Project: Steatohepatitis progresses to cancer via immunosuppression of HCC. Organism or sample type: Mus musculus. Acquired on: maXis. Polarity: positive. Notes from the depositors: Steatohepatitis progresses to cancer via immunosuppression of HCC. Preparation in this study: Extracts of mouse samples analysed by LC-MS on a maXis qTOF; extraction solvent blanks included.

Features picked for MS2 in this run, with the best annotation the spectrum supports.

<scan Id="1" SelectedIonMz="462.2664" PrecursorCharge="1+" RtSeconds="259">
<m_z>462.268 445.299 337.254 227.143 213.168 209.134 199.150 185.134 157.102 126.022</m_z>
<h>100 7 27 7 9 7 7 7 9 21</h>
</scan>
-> Composition C26H40NO4S+; not identified further. (p = 0.98).
Peak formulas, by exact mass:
m/z 462.268 C26H40NO4S+ precursor
m/z 227.143 C16H19O+
m/z 213.168 C13H25S+
m/z 157.102 C12H13+
m/z 126.022 C2H8NO3S+

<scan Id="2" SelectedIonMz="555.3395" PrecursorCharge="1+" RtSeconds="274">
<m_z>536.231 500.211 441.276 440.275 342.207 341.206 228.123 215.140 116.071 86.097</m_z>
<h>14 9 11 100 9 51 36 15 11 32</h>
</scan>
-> C27H47N4O8+; most likely C27H46N4O8 as [M+H]+. No structure assigned. Class: Carboxylic acids and derivatives. (p = 0.93).
Peak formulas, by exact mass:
m/z 440.275 C22H38N3O6+
m/z 341.206 C17H29N2O5+
m/z 228.123 C11H18NO4+
m/z 215.140 C10H19N2O3+
m/z 116.071 C5H10NO2+
m/z 86.097 C5H12N+

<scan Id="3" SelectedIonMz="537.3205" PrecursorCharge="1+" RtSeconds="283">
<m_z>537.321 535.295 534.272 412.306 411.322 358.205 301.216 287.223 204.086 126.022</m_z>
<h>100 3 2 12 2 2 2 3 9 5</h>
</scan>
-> C25H49N2O8S+; most likely C25H48N2O8S as [M+H]+. No structure assigned. (p = 0.91).
Ranked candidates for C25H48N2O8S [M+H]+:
C[N+](C)(C)CC(CC(=O)[O-])OC(=O)CCCCCCCCCCCCCCC(=O)NCCS(=O)(=O)O (in silico) (19%)
not listed (81%)
Peak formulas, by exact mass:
m/z 537.321 C25H49N2O8S+ precursor
m/z 412.306 C23H42NO5+
m/z 411.322 C23H43N2O4+
m/z 358.205 C18H32NO4S+
m/z 287.223 C16H31O4+
m/z 204.086 C8H14NO5+
m/z 126.022 C2H8NO3S+

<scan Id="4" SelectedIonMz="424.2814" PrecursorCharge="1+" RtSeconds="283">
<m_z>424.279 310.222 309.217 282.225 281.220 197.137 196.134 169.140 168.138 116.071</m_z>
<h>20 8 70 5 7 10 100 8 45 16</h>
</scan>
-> C22H38N3O5+; most likely C22H37N3O5 as [M+H]+. No structure assigned. (p = 0.95).
Peak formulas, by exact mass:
m/z 424.279 C22H38N3O5+ precursor
m/z 309.217 C17H29N2O3+
m/z 196.134 C11H18NO2+
m/z 168.138 C10H18NO+
m/z 116.071 C5H10NO2+

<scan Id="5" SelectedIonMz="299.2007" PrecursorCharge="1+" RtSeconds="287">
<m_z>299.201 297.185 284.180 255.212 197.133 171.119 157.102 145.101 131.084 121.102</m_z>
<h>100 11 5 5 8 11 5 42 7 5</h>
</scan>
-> Composition C20H27O2+; not identified further. (p = 1.00).
Ranked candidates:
CC(C)(O)c1ccc2c(c1)CCC1C(C)(C(=O)O)CCCC21C as [M+H-H2O]+ (30%)
C=C(C)c1ccc2c(c1)CCC1C(C)(C(=O)O)CCCC21C as [M+H]+ (14%)
CC(C)c1ccc2c(c1)C(O)CC1C(C)(C(=O)O)CCCC21C as [M+H-H2O]+ (5%)
C=CCc1ccc2c(c1)CCC1C(C)(C(=O)O)CCCC21C as [M+H]+ (5%)
not listed (46%)
Peak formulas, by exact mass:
m/z 299.201 C20H27O2+ precursor
m/z 255.212 C19H27+
m/z 197.133 C15H17+
m/z 157.102 C12H13+
m/z 145.101 C11H13+
m/z 121.102 C9H13+
